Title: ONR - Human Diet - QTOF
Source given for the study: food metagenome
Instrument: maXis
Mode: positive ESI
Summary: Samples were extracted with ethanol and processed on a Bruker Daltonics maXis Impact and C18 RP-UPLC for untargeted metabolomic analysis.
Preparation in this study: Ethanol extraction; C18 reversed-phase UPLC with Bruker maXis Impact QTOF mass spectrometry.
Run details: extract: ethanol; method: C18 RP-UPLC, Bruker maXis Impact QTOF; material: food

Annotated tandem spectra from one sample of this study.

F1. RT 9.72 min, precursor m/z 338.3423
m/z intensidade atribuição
338.3421 75.9 precursor
321.3138 51.4
303.3034 57.4
296.3296 21.1
261.2570 22.1 C19H33+ (C3H11NO lost)
247.2434 12.9
205.1921 17.8
181.1584 14.1 C12H21O+
177.1633 16.7 C13H21+
167.1410 13.8
163.1479 47.6 C12H19+
156.1397 16.9
153.1258 25.0
149.1315 63.4 C11H17+
142.1228 27.2 C8H16NO+
139.1120 32.1 C9H15O+
137.1329 18.9 C10H17+
135.1169 100.0 C10H15+
128.1076 25.7 C7H14NO+
125.0952 26.0 C8H13O+
123.1167 19.6 C9H15+
121.1019 44.4 C9H13+
114.0923 41.2 C6H12NO+
111.1175 39.4 C8H15+
111.0803 36.2 C7H11O+
109.1012 39.8 C8H13+
107.0866 32.4
100.0769 35.4
97.1018 72.2 C7H13+
97.0645 36.5 C6H9O+
95.0854 34.1 C7H11+
93.0699 38.7 C7H9+
86.0617 16.5
83.0855 51.2 C6H11+
81.0708 24.4 C6H9+
69.0702 41.8 C5H9+
Call: Lipid FA 22:1 amide (C22H43NO, [M+H]+); chains and positions are not fixed. (p = 0.94)

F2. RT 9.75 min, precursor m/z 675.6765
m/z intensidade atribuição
340.3486 3.0
339.3454 24.1
338.3421 100.0 C22H44NO+
322.3182 6.5
321.3155 25.4 C22H41O+
304.3086 4.2
303.3050 15.1 C22H39+
282.2794 2.3
268.2644 2.6
254.2477 2.6
240.2331 2.7
226.2184 2.3
212.2016 2.8
198.1854 2.5
184.1702 2.6
184.0733 14.1
177.1635 2.6
170.1543 2.9
163.1479 3.5
156.1381 2.5
153.1276 2.5
149.1321 4.4 C11H17+
142.1225 2.6
139.1118 2.3
135.1169 5.2 C10H15+
128.1072 2.8
123.1156 2.1
121.1020 2.0
114.0919 3.0
111.1171 3.7
109.1006 3.0
100.0760 2.3
97.1016 4.6 C7H13+
95.0856 2.4
83.0863 3.1
Call: Composition C44H87N2O2+; not identified further. Likely class: Fatty Acyls. (p = 1.00)

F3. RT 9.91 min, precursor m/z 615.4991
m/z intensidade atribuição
615.4987 100.0 precursor
598.4905 10.0
597.4882 23.7 C39H65O4+ (H2O lost)
542.4668 5.3
541.4617 9.0 C36H61O3+ (C3H6O2 lost)
523.4466 9.6
339.2916 8.0
338.2761 13.1
337.2731 47.9 C21H37O3+
335.2574 38.5 C21H35O3+
333.2443 5.8
263.2370 7.3 C18H31O+
261.2204 20.2 C18H29O+
259.2083 6.9
245.2282 6.8
243.2102 9.6 C18H27+
201.1644 6.2 C15H21+
189.1638 9.1 C14H21+
187.1474 5.9 C14H19+
173.1330 7.3 C13H17+
163.1491 6.8 C12H19+
161.1335 11.3
149.1308 11.3
147.1174 9.2 C11H15+
145.1015 7.8 C11H13+
137.1318 6.3 C10H17+
135.1167 16.0 C10H15+
133.1012 10.1 C10H13+
123.1172 10.8 C9H15+
121.1008 14.5 C9H13+
119.0857 14.1 C9H11+
109.1012 9.9 C8H13+
105.0696 6.0 C8H9+
95.0855 15.6 C7H11+
93.0687 5.8
81.0706 7.9 C6H9+
Call: Composition C39H67O5+; not identified further. Likely class: Glycerolipids. (p = 1.00)

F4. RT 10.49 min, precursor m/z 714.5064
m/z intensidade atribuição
711.4271 2.6
711.3761 3.2
695.4564 3.1
621.4772 2.4
578.5203 2.4
577.5123 7.1
575.5007 11.7
574.4936 45.8 C37H66O4+•
573.4869 100.0 C37H65O4+
433.2349 3.0
339.2908 3.2
337.2764 5.8
311.2543 2.4
306.2810 4.6
304.2638 2.6
284.8115 2.6
267.1246 3.3
263.2417 5.8
261.2222 4.3 C18H29O+
237.2202 6.9
184.0722 16.1 C9H12O4+•
177.1643 3.5
149.1338 3.1
135.1173 5.5 C10H15+
133.1026 3.0
109.1010 4.1 C8H13+
95.0863 4.8 C7H11+
93.0699 3.5
81.0700 4.8 C6H9+
Call: Composition C39H73NO8P+; not identified further. Likely class: Glycerophospholipids. (p = 1.00)

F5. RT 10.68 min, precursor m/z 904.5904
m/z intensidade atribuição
904.5918 4.9 precursor
868.5704 2.4
821.5460 2.3
820.5472 5.1 C46H79NO9P+ (CH8O4 lost)
603.5245 11.2
602.5222 42.3
601.5192 100.0 C39H69O4+
304.0804 3.6
286.0678 4.1 C8H17NO8P+
268.0590 2.5
265.2529 2.3
220.0363 6.0 C7H11NO5P+
188.0921 5.3 C8H14NO4+
123.1169 2.3
Call: Composition C47H87NO13P+; not identified further. Likely class: Glycerophospholipids. (p = 0.95)

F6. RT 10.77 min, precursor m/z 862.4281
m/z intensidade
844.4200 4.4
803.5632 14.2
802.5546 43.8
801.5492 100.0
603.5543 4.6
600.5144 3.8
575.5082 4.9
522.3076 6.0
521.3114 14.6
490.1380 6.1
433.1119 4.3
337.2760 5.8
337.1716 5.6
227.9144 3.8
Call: No annotation.

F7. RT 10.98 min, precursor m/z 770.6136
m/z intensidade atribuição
752.6000 13.6
592.5601 2.6
591.5565 9.5
590.5482 17.2
575.5726 2.6
574.5525 9.2
573.5432 14.3
572.5396 24.5 C38H70NO2+
560.5356 3.9
328.3213 7.4 C20H42NO2+
280.2652 16.7
263.2573 20.9
262.2536 100.0 C18H32N+
251.2516 2.5
250.2516 5.5
245.2292 6.5
233.2279 4.4
184.0747 6.2 C12H10NO+
119.0871 2.1
Call: Lipid HexCer 38:2;O3 (C44H83NO9, [M+H]+); chains and positions are not fixed. (p = 0.99)

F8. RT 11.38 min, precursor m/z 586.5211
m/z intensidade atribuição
558.0166 3.7
325.2932 6.5
324.2899 24.7 C20H38NO2+
308.2778 2.4
307.2821 26.2
306.2794 100.0 C20H36NO+
109.1000 2.3
Call: Ion C38H68NO3+, likely [M+H]+ of C38H67NO3; structure open. Likely class: Fatty Acyls. (p = 0.94).
Candidates for C38H67NO3 [M+H]+, with the chance of each: CCCCCC=CCC=CCCCCCCCC(=O)NCCOC(=O)CCCCCCCC=CCC=CCCCCC (in silico) (0.18) | CCCCCC=CCC=CCCCCCCCC(=O)N(CCO)C(=O)CCCCCCCC=CCC=CCCCCC (0.04) | other (0.78)
